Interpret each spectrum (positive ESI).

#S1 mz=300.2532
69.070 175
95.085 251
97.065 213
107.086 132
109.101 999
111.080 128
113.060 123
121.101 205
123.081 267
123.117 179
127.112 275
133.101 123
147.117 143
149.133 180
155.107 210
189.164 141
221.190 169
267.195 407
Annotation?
Ion C17H34NO3+, likely [M+NH4]+ of C17H30O3; structure open. Observed at 4.5 min.
Peaks:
69.070: C5H9+
95.085: C7H11+
97.065: C6H9O+
107.086: C8H11+ loss of C9H23NO3
109.101: C8H13+ loss of C9H21NO3
111.080: C7H11O+ loss of C10H23NO2
113.060: C6H9O2+ loss of C11H25NO
123.117: C9H15+ loss of C8H19NO3
127.112: C8H15O+ loss of C9H19NO2
133.101: C10H13+ loss of C7H21NO3
147.117: C11H15+ loss of C6H19NO3
149.133: C11H17+ loss of C6H17NO3
155.107: C9H15O2+ loss of C8H19NO
189.164: C14H21+ loss of C3H13NO3
221.190: C15H25O+ loss of C2H9NO2

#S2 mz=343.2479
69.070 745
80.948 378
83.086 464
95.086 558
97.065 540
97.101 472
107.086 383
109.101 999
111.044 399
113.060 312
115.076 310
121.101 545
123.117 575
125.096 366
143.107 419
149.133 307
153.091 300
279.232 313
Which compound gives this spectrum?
Ion C19H35O5+, likely [M+H]+ of C19H34O5; structure open. Observed at 4.7 min.
Chance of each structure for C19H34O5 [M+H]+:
2,2,14,14-tetramethyl-8-oxopentadecanedioic acid, CC(C)(CCCCCC(=O)CCCCCC(C)(C)C(=O)O)C(=O)O, p=28%
not listed, p=72%
Peaks:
69.070: C5H9+
83.086: C6H11+
95.086: C7H11+
97.065: C6H9O+
97.101: C7H13+
107.086: C8H11+
109.101: C8H13+
111.044: C6H7O2+
113.060: C6H9O2+
115.076: C6H11O2+
123.117: C9H15+
125.096: C8H13O+
143.107: C8H15O2+
149.133: C11H17+ loss of C8H18O5
153.091: C9H13O2+ loss of C10H22O3
279.232: C18H31O2+ loss of CH2O2 + H2O

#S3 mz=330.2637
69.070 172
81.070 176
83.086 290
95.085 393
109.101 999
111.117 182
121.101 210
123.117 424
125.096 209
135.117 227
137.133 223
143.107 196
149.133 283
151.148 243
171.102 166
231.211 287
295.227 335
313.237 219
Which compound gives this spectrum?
Ion C18H36NO4+, likely [M+NH4]+ of C18H32O4; structure open. Observed at 4.8 min.
Peaks:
69.070: C5H9+
81.070: C6H9+
83.086: C6H11+
95.085: C7H11+
109.101: C8H13+
111.117: C8H15+
123.117: C9H15+
125.096: C8H13O+
135.117: C10H15+ loss of C8H21NO4
137.133: C10H17+ loss of C8H19NO4
143.107: C8H15O2+ loss of C10H21NO2
149.133: C11H17+ loss of C7H19NO4
151.148: C11H19+ loss of C7H17NO4
171.102: C9H15O3+ loss of C9H21NO
231.211: C17H27+ loss of CH9NO4
295.227: C18H31O3+ loss of H2O + NH3
313.237: C18H33O4+ loss of NH3

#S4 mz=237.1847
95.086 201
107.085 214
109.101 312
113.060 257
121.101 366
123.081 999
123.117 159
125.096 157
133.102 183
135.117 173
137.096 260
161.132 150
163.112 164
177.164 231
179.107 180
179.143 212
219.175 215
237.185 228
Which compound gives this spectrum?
The ion is C15H25O2+. Observed at 4.5 min.
Peaks:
95.086: C7H11+ loss of C8H14O2
107.085: C8H11+ loss of C7H14O2
109.101: C8H13+ loss of C7H12O2
113.060: C6H9O2+ loss of C9H16
123.117: C9H15+ loss of C6H10O2
125.096: C8H13O+ loss of C7H12O
133.102: C10H13+ loss of C5H12O2
135.117: C10H15+ loss of C5H10O2
137.096: C9H13O+ loss of C6H12O
161.132: C12H17+ loss of C3H8O2
163.112: C11H15O+ loss of C4H10O
177.164: C13H21+ loss of C2H4O2
179.107: C11H15O2+ loss of C4H10
179.143: C12H19O+ loss of C3H6O
219.175: C15H23O+ loss of H2O
237.185: precursor

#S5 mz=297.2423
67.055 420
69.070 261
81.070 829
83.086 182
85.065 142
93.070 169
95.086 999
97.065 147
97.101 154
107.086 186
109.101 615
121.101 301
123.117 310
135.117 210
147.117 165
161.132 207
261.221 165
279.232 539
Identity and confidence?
The ion is C18H33O3+. Observed at 4.6 min.
Peaks:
67.055: C5H7+
69.070: C5H9+
81.070: C6H9+
83.086: C6H11+
85.065: C5H9O+
93.070: C7H9+
95.086: C7H11+
97.065: C6H9O+
97.101: C7H13+
107.086: C8H11+ loss of C10H22O3
109.101: C8H13+ loss of C10H20O3
123.117: C9H15+ loss of C9H18O3
135.117: C10H15+ loss of C8H18O3
147.117: C11H15+ loss of C7H18O3
161.132: C12H17+ loss of C6H16O3
261.221: C18H29O+ loss of 2 H2O
279.232: C18H31O2+ loss of H2O

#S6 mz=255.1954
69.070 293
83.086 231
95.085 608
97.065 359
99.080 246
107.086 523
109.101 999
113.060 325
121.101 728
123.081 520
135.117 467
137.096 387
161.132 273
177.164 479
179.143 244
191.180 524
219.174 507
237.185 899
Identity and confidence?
The ion is C15H27O3+. Observed at 4.5 min.
Peaks:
69.070: C5H9+ loss of C10H18O3
83.086: C6H11+ loss of C9H16O3
95.085: C7H11+ loss of C8H16O3
97.065: C6H9O+ loss of C9H18O2
99.080: C6H11O+ loss of C9H16O2
107.086: C8H11+ loss of C7H16O3
109.101: C8H13+ loss of C7H14O3
113.060: C6H9O2+ loss of C9H18O
135.117: C10H15+ loss of C5H12O3
137.096: C9H13O+ loss of C6H14O2
161.132: C12H17+ loss of C3H10O3
177.164: C13H21+ loss of C2H6O3
179.143: C12H19O+ loss of C3H8O2
191.180: C14H23+ loss of CH2O2 + H2O
219.174: C15H23O+ loss of 2 H2O
237.185: C15H25O2+ loss of H2O

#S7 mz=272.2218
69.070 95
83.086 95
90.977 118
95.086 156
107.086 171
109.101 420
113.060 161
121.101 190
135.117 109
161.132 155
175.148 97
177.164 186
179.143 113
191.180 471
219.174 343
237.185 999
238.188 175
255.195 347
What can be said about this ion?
Ion C15H30NO3+, likely [M+NH4]+ of C15H26O3; structure open. Observed at 4.5 min.
Peaks:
69.070: C5H9+
83.086: C6H11+ loss of C9H19NO3
95.086: C7H11+ loss of C8H19NO3
107.086: C8H11+ loss of C7H19NO3
109.101: C8H13+ loss of C7H17NO3
113.060: C6H9O2+ loss of C9H21NO
135.117: C10H15+ loss of C5H15NO3
161.132: C12H17+ loss of C3H13NO3
175.148: C13H19+ loss of C2H11NO3
177.164: C13H21+ loss of C2H9NO3
179.143: C12H19O+ loss of C3H11NO2
191.180: C14H23+ loss of CH7NO3
219.174: C15H23O+ loss of 2 H2O + NH3
237.185: C15H25O2+ loss of H2O + NH3
255.195: C15H27O3+ loss of NH3

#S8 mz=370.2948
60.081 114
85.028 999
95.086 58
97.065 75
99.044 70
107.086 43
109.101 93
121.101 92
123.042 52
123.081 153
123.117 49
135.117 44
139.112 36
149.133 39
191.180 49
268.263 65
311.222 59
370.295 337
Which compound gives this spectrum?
CAR 14:1, C21H39NO4, [M+H]+; acylcarnitine by its class-specific fragments. Double-bond position and branching are not determined. Observed at 4.7 min.
Peaks:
60.081: C3H10N+
85.028: C4H5O2+
95.086: C7H11+
97.065: C6H9O+
99.044: C5H7O2+
107.086: C8H11+
109.101: C8H13+
123.117: C9H15+
135.117: C10H15+
191.180: C14H23+ loss of C7H17NO4
268.263: C17H34NO+ loss of C4H6O3
311.222: C18H31O4+ loss of C3H9N
370.295: precursor

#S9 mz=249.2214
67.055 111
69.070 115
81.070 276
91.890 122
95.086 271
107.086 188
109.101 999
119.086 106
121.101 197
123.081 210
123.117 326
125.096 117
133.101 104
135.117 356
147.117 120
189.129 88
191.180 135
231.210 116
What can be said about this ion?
The ion is C17H29O+. Observed at 4.8 min.
Peaks:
67.055: C5H7+ loss of C12H22O
69.070: C5H9+ loss of C12H20O
81.070: C6H9+ loss of C11H20O
95.086: C7H11+ loss of C10H18O
107.086: C8H11+ loss of C9H18O
109.101: C8H13+ loss of C9H16O
119.086: C9H11+ loss of C8H18O
123.117: C9H15+ loss of C8H14O
125.096: C8H13O+ loss of C9H16
133.101: C10H13+ loss of C7H16O
135.117: C10H15+ loss of C7H14O
147.117: C11H15+ loss of C6H14O
191.180: C14H23+ loss of C3H6O
231.210: C17H27+ loss of H2O

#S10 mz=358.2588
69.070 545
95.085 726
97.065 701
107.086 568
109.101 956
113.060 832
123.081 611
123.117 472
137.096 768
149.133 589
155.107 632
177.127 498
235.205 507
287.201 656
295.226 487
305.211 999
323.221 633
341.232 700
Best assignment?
The ion is C19H36NO5+. Observed at 4.5 min.
Peaks:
69.070: C5H9+
95.085: C7H11+
97.065: C6H9O+
107.086: C8H11+
109.101: C8H13+
113.060: C6H9O2+
123.117: C9H15+
137.096: C9H13O+
149.133: C11H17+
155.107: C9H15O2+
177.127: C12H17O+ loss of C7H19NO4
235.205: C16H27O+ loss of C3H9NO4
287.201: C19H27O2+ loss of H9NO3
305.211: C19H29O3+ loss of 2 H2O + NH3
323.221: C19H31O4+ loss of H2O + NH3
341.232: C19H33O5+ loss of NH3

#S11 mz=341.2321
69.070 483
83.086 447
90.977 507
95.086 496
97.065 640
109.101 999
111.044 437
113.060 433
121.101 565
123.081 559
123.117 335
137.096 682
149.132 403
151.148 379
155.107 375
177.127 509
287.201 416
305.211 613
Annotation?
The ion is C19H33O5+. Observed at 4.5 min.
Peaks:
69.070: C5H9+
83.086: C6H11+
95.086: C7H11+
97.065: C6H9O+
109.101: C8H13+
111.044: C6H7O2+
113.060: C6H9O2+
123.117: C9H15+
137.096: C9H13O+
149.132: C11H17+ loss of C8H16O5
151.148: C11H19+ loss of C8H14O5
155.107: C9H15O2+ loss of C10H18O3
177.127: C12H17O+ loss of C7H16O4
287.201: C19H27O2+ loss of 3 H2O
305.211: C19H29O3+ loss of 2 H2O

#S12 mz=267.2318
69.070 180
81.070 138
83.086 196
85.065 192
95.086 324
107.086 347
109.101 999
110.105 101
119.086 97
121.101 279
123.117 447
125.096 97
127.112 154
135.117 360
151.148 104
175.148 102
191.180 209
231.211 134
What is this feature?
Ion C17H31O2+, likely [M+H]+ of C17H30O2; structure open. Observed at 4.7 min.
Peaks:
69.070: C5H9+ loss of C12H22O2
81.070: C6H9+ loss of C11H22O2
83.086: C6H11+ loss of C11H20O2
85.065: C5H9O+ loss of C12H22O
95.086: C7H11+ loss of C10H20O2
107.086: C8H11+ loss of C9H20O2
109.101: C8H13+ loss of C9H18O2
119.086: C9H11+ loss of C8H20O2
123.117: C9H15+ loss of C8H16O2
125.096: C8H13O+ loss of C9H18O
127.112: C8H15O+ loss of C9H16O
135.117: C10H15+ loss of C7H16O2
151.148: C11H19+ loss of C6H12O2
191.180: C14H23+ loss of C3H8O2
231.211: C17H27+ loss of 2 H2O

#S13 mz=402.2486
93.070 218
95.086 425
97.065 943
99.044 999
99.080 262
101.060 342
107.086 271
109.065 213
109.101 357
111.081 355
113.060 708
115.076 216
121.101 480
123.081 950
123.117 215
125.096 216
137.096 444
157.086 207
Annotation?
Best ion formula, uncertain: C20H36NO7+. Observed at 4.4 min.
Peaks:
93.070: C7H9+
95.086: C7H11+
97.065: C6H9O+
99.044: C5H7O2+
99.080: C6H11O+
101.060: C5H9O2+
107.086: C8H11+
109.065: C7H9O+
109.101: C8H13+
111.081: C7H11O+
113.060: C6H9O2+
115.076: C6H11O2+
123.117: C9H15+
125.096: C8H13O+
137.096: C9H13O+
157.086: C8H13O3+

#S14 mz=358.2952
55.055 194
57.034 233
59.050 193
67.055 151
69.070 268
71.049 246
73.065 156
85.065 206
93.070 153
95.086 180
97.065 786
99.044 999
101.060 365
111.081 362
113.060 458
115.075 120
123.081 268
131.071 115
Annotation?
Best ion formula, uncertain: C20H40NO4+. Observed at 4.6 min.
Peaks:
55.055: C4H7+
57.034: C3H5O+
59.050: C3H7O+
67.055: C5H7+
69.070: C5H9+
71.049: C4H7O+
73.065: C4H9O+
85.065: C5H9O+
93.070: C7H9+
95.086: C7H11+
97.065: C6H9O+
99.044: C5H7O2+
101.060: C5H9O2+
111.081: C7H11O+
113.060: C6H9O2+
115.075: C6H11O2+
131.071: C6H11O3+

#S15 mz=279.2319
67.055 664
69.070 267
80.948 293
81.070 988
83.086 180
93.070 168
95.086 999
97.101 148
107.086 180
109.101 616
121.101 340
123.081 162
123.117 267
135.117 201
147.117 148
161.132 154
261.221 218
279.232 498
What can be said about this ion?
The ion is C18H31O2+. Observed at 4.6 min.
Peaks:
67.055: C5H7+
69.070: C5H9+
81.070: C6H9+ loss of C12H22O2
83.086: C6H11+ loss of C12H20O2
93.070: C7H9+ loss of C11H22O2
95.086: C7H11+ loss of C11H20O2
97.101: C7H13+ loss of C11H18O2
107.086: C8H11+ loss of C10H20O2
109.101: C8H13+ loss of C10H18O2
123.117: C9H15+ loss of C9H16O2
135.117: C10H15+ loss of C8H16O2
147.117: C11H15+ loss of C7H16O2
161.132: C12H17+ loss of C6H14O2
261.221: C18H29O+ loss of H2O
279.232: precursor

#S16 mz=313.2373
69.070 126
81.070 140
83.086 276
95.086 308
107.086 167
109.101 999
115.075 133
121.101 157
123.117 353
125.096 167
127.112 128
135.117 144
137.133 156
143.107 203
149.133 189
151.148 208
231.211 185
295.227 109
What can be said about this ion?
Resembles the [M+H]+ spectrum of FA 16:1 (m/z 255.2319); the precursor differs by +C2H2O2. Likely C18H32O4, observed as [M+H]+. The scaffold is a hypothesis. Observed at 4.8 min.
Peaks:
69.070: C5H9+
81.070: C6H9+
83.086: C6H11+
95.086: C7H11+
107.086: C8H11+
109.101: C8H13+
115.075: C6H11O2+ loss of C12H22O2
123.117: C9H15+ loss of C9H18O4
125.096: C8H13O+ loss of C10H20O3
127.112: C8H15O+ loss of C10H18O3
135.117: C10H15+ loss of C8H18O4
137.133: C10H17+ loss of C8H16O4
143.107: C8H15O2+ loss of C10H18O2
149.133: C11H17+ loss of C7H16O4
151.148: C11H19+ loss of C7H14O4
295.227: C18H31O3+ loss of H2O

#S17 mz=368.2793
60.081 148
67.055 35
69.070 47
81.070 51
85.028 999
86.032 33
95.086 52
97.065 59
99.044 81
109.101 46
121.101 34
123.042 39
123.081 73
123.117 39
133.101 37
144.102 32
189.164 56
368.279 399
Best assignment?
The ion is C21H38NO4+. Observed at 4.4 min.
Peaks:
60.081: C3H10N+
69.070: C5H9+
81.070: C6H9+
85.028: C4H5O2+
95.086: C7H11+
97.065: C6H9O+
99.044: C5H7O2+
109.101: C8H13+
189.164: C14H21+ loss of C7H17NO4
368.279: precursor

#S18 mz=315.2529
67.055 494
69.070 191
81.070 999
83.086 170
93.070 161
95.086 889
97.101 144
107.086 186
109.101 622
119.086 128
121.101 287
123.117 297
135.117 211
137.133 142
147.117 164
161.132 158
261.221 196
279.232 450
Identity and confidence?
Ion C18H35O4+, likely [M+H]+ of C18H34O4; structure open. Class: Fatty Acyls. Observed at 4.6 min.
Peaks:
67.055: C5H7+
69.070: C5H9+
81.070: C6H9+
83.086: C6H11+
93.070: C7H9+
95.086: C7H11+
97.101: C7H13+
107.086: C8H11+
109.101: C8H13+
119.086: C9H11+ loss of C9H24O4
123.117: C9H15+ loss of C9H20O4
135.117: C10H15+ loss of C8H20O4
137.133: C10H17+ loss of C8H18O4
147.117: C11H15+ loss of C7H20O4
161.132: C12H17+ loss of C6H18O4
261.221: C18H29O+ loss of 3 H2O
279.232: C18H31O2+ loss of 2 H2O

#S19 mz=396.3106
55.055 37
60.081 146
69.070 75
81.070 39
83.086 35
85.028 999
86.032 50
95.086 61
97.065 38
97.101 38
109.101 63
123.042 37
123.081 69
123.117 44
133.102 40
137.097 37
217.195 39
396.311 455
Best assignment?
The ion is C23H42NO4+. Observed at 4.8 min.
Peaks:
60.081: C3H10N+
69.070: C5H9+
85.028: C4H5O2+
95.086: C7H11+
109.101: C8H13+
123.117: C9H15+
133.102: C10H13+
396.311: precursor

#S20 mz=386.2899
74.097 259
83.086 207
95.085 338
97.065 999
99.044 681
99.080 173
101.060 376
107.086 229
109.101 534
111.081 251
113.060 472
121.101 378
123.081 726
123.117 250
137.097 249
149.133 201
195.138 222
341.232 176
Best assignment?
The ion is C21H40NO5+. Observed at 4.5 min.
Peaks:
83.086: C6H11+
95.085: C7H11+
97.065: C6H9O+
99.044: C5H7O2+
99.080: C6H11O+
101.060: C5H9O2+
107.086: C8H11+
109.101: C8H13+
111.081: C7H11O+
113.060: C6H9O2+
123.117: C9H15+
137.097: C9H13O+
149.133: C11H17+
195.138: C12H19O2+ loss of C9H21NO3
341.232: C19H33O5+ loss of C2H7N

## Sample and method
Sample origin: Mus musculus
Instrument: Q Exactive
Preparation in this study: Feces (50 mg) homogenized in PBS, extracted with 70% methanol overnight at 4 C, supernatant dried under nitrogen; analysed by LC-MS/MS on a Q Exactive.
Material: feces
Treatment: mono-colonized with Streptococcus mitis
Project: Mono-Colonized GF Reporter Mice
